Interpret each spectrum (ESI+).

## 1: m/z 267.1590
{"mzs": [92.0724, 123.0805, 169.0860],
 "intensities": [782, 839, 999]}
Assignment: The ion is C15H23O4+. Elutes at 1.4 min. Collision energy 30.
Fragment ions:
- 123.0805 C8H11O+
- 169.0860 C9H13O3+

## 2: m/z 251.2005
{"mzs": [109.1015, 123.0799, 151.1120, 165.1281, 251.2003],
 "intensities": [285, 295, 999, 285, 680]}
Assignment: The ion is C16H27O2+. Elutes at 1.4 min. Collision energy 30.
Fragment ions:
- 109.1015 C8H13+
- 123.0799 C8H11O+
- 151.1120 C10H15O+
- 251.2003 C16H27O2+ precursor

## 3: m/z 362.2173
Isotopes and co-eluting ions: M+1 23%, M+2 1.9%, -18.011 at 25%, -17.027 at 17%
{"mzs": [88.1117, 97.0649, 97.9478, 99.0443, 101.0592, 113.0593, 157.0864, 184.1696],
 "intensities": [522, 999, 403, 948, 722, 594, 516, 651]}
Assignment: Tentative composition C17H32NO7+. Elutes at 1.4 min. Collision energy 30.
Fragment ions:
- 88.1117 C5H14N+
- 97.0649 C6H9O+
- 99.0443 C5H7O2+
- 101.0592 C5H9O2+
- 113.0593 C6H9O2+
- 157.0864 C8H13O3+
- 184.1696 C11H22NO+

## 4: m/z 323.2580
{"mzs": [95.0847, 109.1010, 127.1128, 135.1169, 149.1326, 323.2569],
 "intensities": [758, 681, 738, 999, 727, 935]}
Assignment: The ion is C20H35O3+. Elutes at 1.4 min. Collision energy 30.
Fragment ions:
- 95.0847 C7H11+
- 109.1010 C8H13+
- 135.1169 C10H15+
- 149.1326 C11H17+
- 323.2569 C20H35O3+ precursor

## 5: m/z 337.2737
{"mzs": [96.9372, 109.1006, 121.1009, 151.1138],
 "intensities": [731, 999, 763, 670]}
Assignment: The ion is C21H37O3+. Elutes at 1.4 min. Collision energy 30.
Fragment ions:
- 109.1006 C8H13+
- 121.1009 C9H13+

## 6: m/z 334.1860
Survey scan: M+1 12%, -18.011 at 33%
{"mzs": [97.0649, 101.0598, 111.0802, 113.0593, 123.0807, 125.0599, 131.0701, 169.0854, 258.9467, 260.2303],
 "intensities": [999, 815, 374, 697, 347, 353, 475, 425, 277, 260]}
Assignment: The ion is C15H28NO7+. Elutes at 1.4 min. Collision energy 30.
Fragment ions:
- 97.0649 C6H9O+
- 101.0598 C5H9O2+
- 111.0802 C7H11O+
- 113.0593 C6H9O2+
- 123.0807 C8H11O+
- 125.0599 C7H9O2+
- 131.0701 C6H11O3+
- 169.0854 C9H13O3+

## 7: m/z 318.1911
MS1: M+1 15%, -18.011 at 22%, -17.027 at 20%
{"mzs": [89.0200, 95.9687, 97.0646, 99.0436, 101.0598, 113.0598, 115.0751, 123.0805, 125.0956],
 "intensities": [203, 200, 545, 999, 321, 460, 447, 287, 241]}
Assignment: Tentative composition C15H28NO6+. Elutes at 1.4 min. Collision energy 30.
Fragment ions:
- 97.0646 C6H9O+
- 99.0436 C5H7O2+
- 101.0598 C5H9O2+
- 113.0598 C6H9O2+
- 115.0751 C6H11O2+
- 123.0805 C8H11O+
- 125.0956 C8H13O+

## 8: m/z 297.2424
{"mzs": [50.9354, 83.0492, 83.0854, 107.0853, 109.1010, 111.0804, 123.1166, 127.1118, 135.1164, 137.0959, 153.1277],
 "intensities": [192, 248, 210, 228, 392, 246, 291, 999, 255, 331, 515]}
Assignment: The ion is C18H33O3+. Elutes at 1.4 min. Collision energy 30.
Fragment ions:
- 83.0492 C5H7O+
- 83.0854 C6H11+
- 107.0853 C8H11+
- 109.1010 C8H13+
- 111.0804 C7H11O+
- 123.1166 C9H15+
- 127.1118 C8H15O+
- 135.1164 C10H15+
- 137.0959 C9H13O+
- 153.1277 C10H17O+

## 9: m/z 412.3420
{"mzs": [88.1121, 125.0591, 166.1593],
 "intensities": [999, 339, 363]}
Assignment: The ion is C24H46NO4+. Elutes at 1.4 min. Collision energy 30.
Fragment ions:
- 88.1121 C5H14N+
- 125.0591 C7H9O2+
- 166.1593 C11H20N+

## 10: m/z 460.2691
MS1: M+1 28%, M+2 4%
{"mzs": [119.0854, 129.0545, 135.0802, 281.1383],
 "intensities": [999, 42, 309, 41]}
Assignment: Formula only (level 4): ion C26H38NO6+; adduct uncertain. Elutes at 1.5 min. Collision energy 30.
Fragment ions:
- 119.0854 C9H11+
- 129.0545 C6H9O3+
- 135.0802 C9H11O+
- 281.1383 C15H21O5+

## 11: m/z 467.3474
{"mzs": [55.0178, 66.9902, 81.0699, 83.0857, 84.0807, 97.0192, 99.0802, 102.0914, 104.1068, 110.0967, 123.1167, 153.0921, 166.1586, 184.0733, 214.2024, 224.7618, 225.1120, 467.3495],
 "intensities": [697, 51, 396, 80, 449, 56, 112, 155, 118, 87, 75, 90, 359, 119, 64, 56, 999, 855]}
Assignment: The ion is C26H47N2O5+. This ion alone may not settle the call. Elutes at 1.5 min. Collision energy 30.
Fragment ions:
- 55.0178 C3H3O+
- 81.0699 C6H9+
- 83.0857 C6H11+
- 84.0807 C5H10N+
- 99.0802 C6H11O+
- 102.0914 C5H12NO+
- 104.1068 C5H14NO+
- 110.0967 C7H12N+
- 123.1167 C9H15+
- 166.1586 C11H20N+
- 184.0733 C9H12O4+•
- 225.1120 C12H17O4+
- 467.3495 C26H47N2O5+ precursor

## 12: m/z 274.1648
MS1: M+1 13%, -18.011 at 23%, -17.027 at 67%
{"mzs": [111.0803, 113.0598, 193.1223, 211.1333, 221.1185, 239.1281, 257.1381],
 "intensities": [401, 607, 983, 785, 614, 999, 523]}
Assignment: Likely formula C13H20O5 ([M+NH4]+, ion C13H24NO5+). Elutes at 1.5 min. Collision energy 30.
Chance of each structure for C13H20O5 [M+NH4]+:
- CC1CC(C)(C2OC(=O)C(C)C(O)C2C)OC1=O (19%)
- CC(=O)C1(C)CC2(O)CC(C)(C(C)=O)OC2(C)O1 (8%)
- none of these (73%)
Fragment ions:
- 111.0803 C7H11O+
- 113.0598 C6H9O2+
- 193.1223 C12H17O2+
- 211.1333 C12H19O3+
- 239.1281 C13H19O4+
- 257.1381 C13H21O5+

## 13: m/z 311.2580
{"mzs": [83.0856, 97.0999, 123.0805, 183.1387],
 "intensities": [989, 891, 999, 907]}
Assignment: The ion is C19H35O3+. Elutes at 1.5 min. Collision energy 30.
Fragment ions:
- 83.0856 C6H11+
- 123.0805 C8H11O+

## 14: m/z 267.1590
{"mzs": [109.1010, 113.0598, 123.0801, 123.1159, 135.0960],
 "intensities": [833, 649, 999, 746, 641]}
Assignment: The ion is C15H23O4+. Elutes at 1.5 min. Collision energy 30.
Fragment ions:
- 109.1010 C8H13+
- 113.0598 C6H9O2+
- 123.0801 C8H11O+
- 123.1159 C9H15+

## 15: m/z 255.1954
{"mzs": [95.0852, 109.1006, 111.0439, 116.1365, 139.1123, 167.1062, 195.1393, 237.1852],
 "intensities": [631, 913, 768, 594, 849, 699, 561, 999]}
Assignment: Likely formula C15H26O3 ([M+H]+, ion C15H27O3+). Elutes at 1.5 min. Collision energy 30.
Chance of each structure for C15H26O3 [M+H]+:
- 5-hexyl-2-hydroxy-2-pentyluran-3-one, CCCCCCC1=CC(=O)C(O)(CCCCC)O1 (28%)
- none of these (72%)
Fragment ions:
- 95.0852 C7H11+
- 109.1006 C8H13+
- 111.0439 C6H7O2+
- 139.1123 C9H15O+
- 167.1062 C10H15O2+
- 237.1852 C15H25O2+

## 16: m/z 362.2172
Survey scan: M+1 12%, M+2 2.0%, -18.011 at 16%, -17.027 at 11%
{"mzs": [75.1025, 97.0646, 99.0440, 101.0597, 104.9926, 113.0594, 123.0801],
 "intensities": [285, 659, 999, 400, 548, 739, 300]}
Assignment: The ion is C17H32NO7+. Elutes at 1.5 min. Collision energy 30.
Chance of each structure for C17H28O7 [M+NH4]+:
- [6-oxo-6-(2-prop-2-enoyloxyethoxy)hexyl] 6-hydroxyhexanoate, C=CC(=O)OCCOC(=O)CCCCCOC(=O)CCCCCO (11%)
- C=CC(=O)OCCCOC(C1COC(C)(C)O1)C1COC(C)(C)O1 (4%)
- none of these (85%)
Fragment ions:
- 97.0646 C6H9O+
- 99.0440 C5H7O2+
- 101.0597 C5H9O2+
- 113.0594 C6H9O2+
- 123.0801 C8H11O+

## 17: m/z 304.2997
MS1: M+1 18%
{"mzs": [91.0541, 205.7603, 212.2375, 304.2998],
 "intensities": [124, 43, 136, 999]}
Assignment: The ion is C21H38N+. Class: Benzene and substituted derivatives. Elutes at 1.5 min. Collision energy 30.
Fragment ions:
- 91.0541 C7H7+
- 212.2375 C14H30N+
- 304.2998 C21H38N+ precursor

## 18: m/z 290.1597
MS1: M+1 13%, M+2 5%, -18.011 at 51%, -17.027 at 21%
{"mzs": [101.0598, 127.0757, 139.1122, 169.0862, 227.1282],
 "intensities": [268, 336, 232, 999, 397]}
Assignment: The ion is C13H24NO6+. Elutes at 1.5 min. Collision energy 30.
Fragment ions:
- 101.0598 C5H9O2+
- 127.0757 C7H11O2+
- 139.1122 C9H15O+
- 169.0862 C9H13O3+
- 227.1282 C12H19O4+

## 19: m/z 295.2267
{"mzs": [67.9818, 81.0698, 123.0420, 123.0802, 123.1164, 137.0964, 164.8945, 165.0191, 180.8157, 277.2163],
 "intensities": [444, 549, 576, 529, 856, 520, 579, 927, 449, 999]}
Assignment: The ion is C18H31O3+. Elutes at 1.5 min. Collision energy 30.
Fragment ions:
- 81.0698 C6H9+
- 123.0802 C8H11O+
- 123.1164 C9H15+
- 137.0964 C9H13O+
- 277.2163 C18H29O2+

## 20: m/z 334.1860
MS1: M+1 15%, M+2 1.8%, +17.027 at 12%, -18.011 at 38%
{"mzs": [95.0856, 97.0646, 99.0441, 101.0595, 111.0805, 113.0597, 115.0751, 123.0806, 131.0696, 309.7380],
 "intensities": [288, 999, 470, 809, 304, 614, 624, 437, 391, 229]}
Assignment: The ion is C15H28NO7+. Elutes at 1.5 min. Collision energy 30.
Fragment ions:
- 95.0856 C7H11+
- 97.0646 C6H9O+
- 99.0441 C5H7O2+
- 101.0595 C5H9O2+
- 111.0805 C7H11O+
- 113.0597 C6H9O2+
- 115.0751 C6H11O2+
- 123.0806 C8H11O+
- 131.0696 C6H11O3+

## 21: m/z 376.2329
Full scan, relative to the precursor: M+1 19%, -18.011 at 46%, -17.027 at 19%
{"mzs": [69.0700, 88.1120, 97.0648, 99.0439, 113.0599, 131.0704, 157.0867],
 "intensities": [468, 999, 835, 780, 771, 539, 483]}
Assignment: Tentative composition C18H34NO7+. Elutes at 1.5 min. Collision energy 30.
Fragment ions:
- 69.0700 C5H9+
- 88.1120 C5H14N+
- 97.0648 C6H9O+
- 99.0439 C5H7O2+
- 113.0599 C6H9O2+
- 131.0704 C6H11O3+

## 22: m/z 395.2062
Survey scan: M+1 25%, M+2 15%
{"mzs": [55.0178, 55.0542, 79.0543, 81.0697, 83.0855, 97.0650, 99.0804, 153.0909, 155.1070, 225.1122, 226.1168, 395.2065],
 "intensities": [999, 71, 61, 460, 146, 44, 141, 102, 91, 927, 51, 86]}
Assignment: Tentative composition C21H31O7+. Elutes at 1.5 min. Collision energy 30.
Fragment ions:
- 55.0178 C3H3O+
- 55.0542 C4H7+
- 79.0543 C6H7+
- 81.0697 C6H9+
- 83.0855 C6H11+
- 97.0650 C6H9O+
- 99.0804 C6H11O+
- 153.0909 C9H13O2+
- 155.1070 C9H15O2+
- 225.1122 C12H17O4+
- 395.2065 C21H31O7+ precursor

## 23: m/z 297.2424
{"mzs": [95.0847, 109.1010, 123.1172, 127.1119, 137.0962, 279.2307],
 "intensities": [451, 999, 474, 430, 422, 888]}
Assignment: The ion is C18H33O3+. Elutes at 1.5 min. Collision energy 30.
Fragment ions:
- 95.0847 C7H11+
- 109.1010 C8H13+
- 123.1172 C9H15+
- 127.1119 C8H15O+
- 137.0962 C9H13O+
- 279.2307 C18H31O2+

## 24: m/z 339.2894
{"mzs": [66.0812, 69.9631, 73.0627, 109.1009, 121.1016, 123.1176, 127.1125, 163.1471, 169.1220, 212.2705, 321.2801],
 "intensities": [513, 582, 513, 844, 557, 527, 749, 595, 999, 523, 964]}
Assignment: The ion is C21H39O3+. Elutes at 1.6 min. Collision energy 30.
Chance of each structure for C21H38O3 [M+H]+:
- CC(CCOC=O)CCC1C(C)(O)CCC2C(C)(C)CCCC21C (16%)
- COC(=O)CC(C)CCC1C(C)(O)CCC2C(C)(C)CCCC21C (7%)
- COC(=O)CC(C)CCC1(C)C(C)CCC2(C)C1CCCC2(C)O (6%)
- none of these (71%)
Fragment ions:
- 109.1009 C8H13+
- 121.1016 C9H13+
- 123.1176 C9H15+
- 127.1125 C8H15O+
- 163.1471 C12H19+
- 169.1220 C10H17O2+

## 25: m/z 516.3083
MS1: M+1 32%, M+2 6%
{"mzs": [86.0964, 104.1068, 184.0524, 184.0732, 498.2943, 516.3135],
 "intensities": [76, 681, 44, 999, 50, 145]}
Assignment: Lipid: LPC 18:4 (C26H46NO7P, [M+H]+). Elutes at 1.6 min. Collision energy 30.
Fragment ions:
- 86.0964 C5H12N+
- 104.1068 C5H14NO+
- 184.0732 C5H15NO4P+
- 516.3135 C26H47NO7P+ precursor

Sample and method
MS platform: Thermo Orbitrap ID-X Tribrid
Method: positive mode lipidomics, C18
Run type: pooled QC
Sample: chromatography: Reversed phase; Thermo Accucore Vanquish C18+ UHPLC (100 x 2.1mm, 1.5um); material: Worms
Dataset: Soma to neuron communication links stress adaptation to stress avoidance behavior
